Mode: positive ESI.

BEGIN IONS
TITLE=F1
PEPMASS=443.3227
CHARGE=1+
69.071 9 C5H9+
70.066 11
72.081 78 C4H10N+
77.058 7
84.081 8 C5H10N+
86.097 100 C5H12N+
120.081 21 C8H10N+
136.076 17 C8H10NO+
171.149 24 C9H19N2O+
185.165 48 C10H21N2O+
199.144 20 C10H19N2O2+
213.160 26 C11H21N2O2+
231.170 21 C11H23N2O3+
242.984 7
439.318 8
END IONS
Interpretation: Likely formula C22H42N4O5 ([M+H]+, ion C22H43N4O5+). Likely class: Polypeptides. It comes off at 3.2 min.

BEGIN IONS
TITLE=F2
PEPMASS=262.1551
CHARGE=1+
57.937 4
70.066 11 C4H8N+
81.070 7 C6H9+
86.097 7 C5H12N+
99.045 5 C5H7O2+
119.049 7 C8H7O+
120.081 5 C8H10N+
121.066 5 C8H9O+
147.044 18 C9H7O2+
147.079 17 C8H9N3+•
147.117 5 C11H15+
148.087 29 C8H10N3+
160.087 11 C9H10N3+
161.956 5
165.055 47 C7H7N3O2+•
166.058 21
197.095 6
199.077 6
199.112 7
216.149 58 C13H18N3+
217.153 6
262.155 100 precursor
END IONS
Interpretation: Likely formula C14H19N3O2 ([M+H]+, ion C14H20N3O2+). Likely class: Carboxylic acids and derivatives. It comes off at 3.4 min.

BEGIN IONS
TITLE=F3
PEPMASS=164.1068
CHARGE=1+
55.019 9 C3H3O+
72.938 14
79.055 5 C6H7+
81.070 7 C6H9+
90.948 8
91.055 8 C7H7+
93.070 11 C7H9+
100.025 5
103.092 5
105.070 11 C8H9+
107.086 14 C8H11+
108.081 6 C7H10N+
108.958 5
113.964 52
117.071 7 C9H9+
119.086 16 C9H11+
120.026 5
121.102 8 C9H13+
122.097 100 C8H12N+
123.100 6
131.974 27
135.117 6
136.075 51 C8H10NO+
139.042 5
141.978 5
145.101 6
147.117 12
164.106 43 precursor
END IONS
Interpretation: Composition C10H14NO+; not identified further. It comes off at 4.1 min.

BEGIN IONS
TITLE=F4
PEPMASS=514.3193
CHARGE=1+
124.043 100 C3H10NO2S+
132.036 6
180.102 17 C10H14NO2+
206.085 44 C8H16NO3S+
209.133 7 C16H17+
213.164 10 C16H21+
227.143 8 C16H19O+
268.107 7
319.242 13 C24H31+
337.251 38
460.288 15 C27H42NO3S+
496.310 9 C27H46NO5S+
514.327 12 precursor
END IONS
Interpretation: Likely formula C27H47NO6S ([M+H]+, ion C27H48NO6S+). Likely class: Steroids and steroid derivatives. It comes off at 4.2 min.
Possible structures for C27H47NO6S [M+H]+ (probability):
  CC(CCC(=O)NCCS(C)(=O)=O)C1CCC2C3C(O)CC4CC(O)CCC4(C)C3CC(O)C12C 17%
  CC(CCC(=O)NCCS(C)(=O)=O)C1CCC2C3C(O)C(O)C4CC(O)CCC4(C)C3CCC12C (in silico) 4%
  other 79%

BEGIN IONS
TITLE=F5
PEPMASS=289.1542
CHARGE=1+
69.071 4 C5H9+
81.070 8 C6H9+
91.054 4 C7H7+
93.070 6 C7H9+
95.086 7 C7H11+
105.070 5 C8H9+
107.086 6 C8H11+
109.102 7 C8H13+
119.086 5 C9H11+
120.081 24 C8H10N+
124.076 10 C7H10NO+
133.102 4 C10H13+
135.117 7 C10H15+
145.102 4 C11H13+
147.068 5
147.117 7 C11H15+
148.076 16 C9H10NO+
149.132 6 C11H17+
159.117 6 C12H15+
161.132 4 C12H17+
164.071 93 C9H10NO2+
175.148 5 C13H19+
181.122 4 C11H17O2+
243.150 6 C15H19N2O+
271.144 38 C16H19N2O2+
271.205 6
283.121 5
289.154 100 precursor
END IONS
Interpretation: Composition C16H21N2O3+; not identified further. It comes off at 4.3 min.

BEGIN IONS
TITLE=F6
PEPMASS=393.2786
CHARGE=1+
69.071 10 C5H9+
81.071 15 C6H9+
95.086 16 C7H11+
97.102 16 C7H13+
107.087 9 C8H11+
109.101 17 C8H13+
123.117 8 C9H15+
133.101 12 C10H13+
145.101 15 C11H13+
147.117 8 C11H15+
155.085 13 C12H11+
157.101 100 C12H13+
159.117 9 C12H15+
169.102 16 C13H13+
171.117 23 C13H15+
181.102 13 C14H13+
183.117 32 C14H15+
195.117 33 C15H15+
197.133 42 C15H17+
209.132 66 C16H17+
211.149 20 C16H19+
221.132 9 C17H17+
223.147 27
225.164 9 C17H21+
237.164 37 C18H21+
251.180 26 C19H23+
375.266 14
393.278 76 precursor
END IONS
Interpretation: Composition C27H37O2+; not identified further. It comes off at 4.8 min.

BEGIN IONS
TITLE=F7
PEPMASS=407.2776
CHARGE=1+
81.071 24 C6H9+
93.070 35 C7H9+
95.086 51 C7H11+
105.070 18 C8H9+
107.086 30 C8H11+
109.101 16 C8H13+
121.101 20 C9H13+
133.101 16 C10H13+
135.117 23 C10H15+
145.101 18 C11H13+
147.117 17 C11H15+
149.132 15 C11H17+
159.117 20 C12H15+
173.133 14 C13H17+
175.112 12 C12H15O+
175.148 15 C13H19+
199.149 11 C15H19+
213.164 11 C16H21+
307.243 16 C23H31+
317.227 12 C24H29+
325.250 12
335.237 52 C24H31O+
343.263 36 C23H35O2+
353.248 100 C24H33O2+
354.251 14
371.258 33 C24H35O3+
389.269 22 C24H37O4+
407.281 44 precursor
END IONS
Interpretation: Ion formula probably C24H39O5+. Likely class: Steroids and steroid derivatives. It comes off at 5.0 min.

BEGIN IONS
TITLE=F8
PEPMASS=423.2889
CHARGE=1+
58.960 15
81.071 32 C6H9+
90.934 17
107.086 28 C8H11+
109.101 36 C8H13+
133.102 29 C10H13+
135.117 30 C10H15+
147.117 23 C11H15+
159.116 25 C12H15+
173.134 23
197.132 50 C15H17+
211.148 25 C16H19+
221.945 21
263.180 22 C20H23+
327.235 21
405.280 69 C28H37O2+
423.293 100 precursor
END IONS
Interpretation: Composition C28H39O3+; not identified further. It comes off at 5.0 min.
Possible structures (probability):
  CC(CCC(=O)OCC=CCO)C1CCC2C3C(=O)CC4CC(=O)CCC4(C)C3CCC12C as [M+H-2H2O]+ 9%
  C=C1C(=CC=C2CCCC3(C)C2CCC3C(C)CC2OC(=O)C(=C)C2C)CC(O)CC1O as [M+H-H2O]+ 6%
  C=C1CC(CC(C)C2CCC3C(=CC=C4CC(O)C(C)C(O)C4=C)CCCC32C)OC1=O as [M+H-H2O]+ 5%
  other 80%

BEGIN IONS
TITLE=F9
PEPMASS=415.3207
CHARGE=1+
69.071 16
81.070 22 C6H9+
93.071 11 C7H9+
95.086 17 C7H11+
97.102 14
105.070 14 C8H9+
107.086 18 C8H11+
109.102 18 C8H13+
119.086 39 C9H11+
121.101 17 C9H13+
123.117 9 C9H15+
133.101 13 C10H13+
135.117 16 C10H15+
145.101 14 C11H13+
147.116 18 C11H15+
149.132 10 C11H17+
157.101 8 C12H13+
159.117 23 C12H15+
161.133 21 C12H17+
187.149 10 C14H19+
199.148 10 C15H19+
201.164 10 C15H21+
213.165 10 C16H21+
287.200 100 C19H27O2+
288.204 9
379.299 11
397.310 59 C27H41O2+
415.324 57 precursor
END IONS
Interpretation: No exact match. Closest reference: cholic acid, CC(CCC(=O)O)C1CCC2C3C(O)CC4CC(O)CCC4(C)C3CC(O)C12C ([M+H-2H2O]+ 373.2737), shifted by +42.0470 (+C3H6). (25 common, 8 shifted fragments) That gives C27H43O3+. The formula is firmer than the structure. It comes off at 5.6 min.

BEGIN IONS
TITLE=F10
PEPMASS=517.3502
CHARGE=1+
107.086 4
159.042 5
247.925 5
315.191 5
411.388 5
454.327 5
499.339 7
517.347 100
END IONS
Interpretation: No confident match or formula. It comes off at 5.7 min.

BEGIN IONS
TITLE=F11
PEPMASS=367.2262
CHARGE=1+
85.065 7 C5H9O+
95.086 7 C7H11+
107.086 7 C8H11+
109.101 7 C8H13+
121.101 11 C9H13+
144.071 6
169.100 6
171.080 19 C12H11O+
173.096 100 C12H13O+
199.112 18 C14H15O+
213.127 9 C15H17O+
223.110 6
225.127 28 C16H17O+
286.189 7
331.206 11 C24H27O+
351.185 6
367.228 53 precursor
END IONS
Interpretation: Composition C24H31O3+; not identified further. Likely class: Steroids and steroid derivatives. It comes off at 5.9 min.
Possible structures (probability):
  CC(C=CC(=O)O)C1CCC2C3=C(CCC21C)C1(C)CCC(=O)C=C1C=C3 as [M+H]+ 6%
  12alpha-Hydroxy-3-oxochola-1,4,6-trien-24-oic Acid, CC(CCC(=O)O)C1CCC2C3C=CC4=CC(=O)C=CC4(C)C3CC(O)C12C as [M+H-H2O]+ 4%
  other 90%

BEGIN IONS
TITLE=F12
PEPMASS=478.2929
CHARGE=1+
62.058 5
62.061 36 C2H8NO+
67.055 5 C5H7+
69.070 15 C5H9+
81.070 23 C6H9+
84.024 5
93.070 8 C7H9+
95.086 14 C7H11+
107.086 8 C8H11+
107.864 6
111.080 6 C7H11O+
121.101 8 C9H13+
123.117 7 C9H15+
137.132 7 C10H17+
155.010 8 C3H8O5P+
156.915 7
213.925 7
237.881 7
306.277 12
337.273 100
338.278 13
352.275 7
END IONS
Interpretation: Lipid: LPE 18:2 (C23H44NO7P, [M+H]+). It comes off at 6.0 min.

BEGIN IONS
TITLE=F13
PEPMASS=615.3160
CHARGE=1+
69.970 6
135.995 5
148.074 16 C7H11NNaO+
202.084 91 C10H13NNaO2+
274.011 6
311.135 7 C13H19N4O5+
315.167 100 C13H23N4O5+
327.168 32
397.724 7
510.465 6
543.037 6
END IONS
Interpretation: Likely formula C33H44N4O6 ([M+Na]+, ion C33H44N4NaO6+). It comes off at 6.5 min.
Possible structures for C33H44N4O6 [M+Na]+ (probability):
  C=CC1=C(C)C(Cc2[nH]c(CC3=C(CCC(=O)O)C(C)C(=CC4NC(=O)C(C)C4CC)N3)c(CCC(=O)O)c2C)NC1=O 14%
  other 86%

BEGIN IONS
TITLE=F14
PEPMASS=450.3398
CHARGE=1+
75.027 100 C3H7S+
92.053 29 C3H10NS+
95.086 7 C7H11+
107.086 5 C8H11+
121.101 6 C9H13+
123.117 6 C9H15+
147.115 6
151.076 8 C9H11O2+
198.178 6
240.057 4
300.237 5 C17H34NOS+
402.337 9 C26H44NO2+
432.330 17 C27H46NOS+
END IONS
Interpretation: Likely formula C27H47NO2S ([M+H]+, ion C27H48NO2S+). Likely class: Steroids and steroid derivatives. It comes off at 6.9 min.
Possible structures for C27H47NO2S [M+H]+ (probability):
  CSCCNC(=O)CCC(C)C1CCC2C3CCC4CC(O)CCC4(C)C3CCC12C (in silico) 21%
  other 79%

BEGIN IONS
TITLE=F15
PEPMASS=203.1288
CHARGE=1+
59.023 3
62.061 3
64.024 3
90.977 6
107.061 8 C6H7N2+
109.077 3 C6H9N2+
121.076 12 C7H9N2+
121.966 9
122.072 18 C6H8N3+
144.982 4
145.065 4
146.071 4 C8H8N3+
148.087 6 C8H10N3+
162.103 21 C9H12N3+
163.086 5
163.098 5 C8H11N4+
181.004 9
186.103 10 C11H12N3+
187.098 11 C10H11N4+
203.129 100 precursor
END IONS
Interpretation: Composition C11H15N4+; not identified further. It comes off at 11.8 min.

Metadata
Sample origin: Rattus norvegicus
Mass spectrometer: Q Exactive
Sleep: sleep deprivation
Latitude and longitude as deposited: 42.06 N, 87.67 W
Treatment: prebiotic diet (GOS and polydextrose)
Extract: methanol-water methanol-water (1:1)
Material: feces
Strain: Sprague Dawley
Method: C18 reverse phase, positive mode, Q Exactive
Time: time point 4
Project: ONR Primary - Stool and Plasma
Tags: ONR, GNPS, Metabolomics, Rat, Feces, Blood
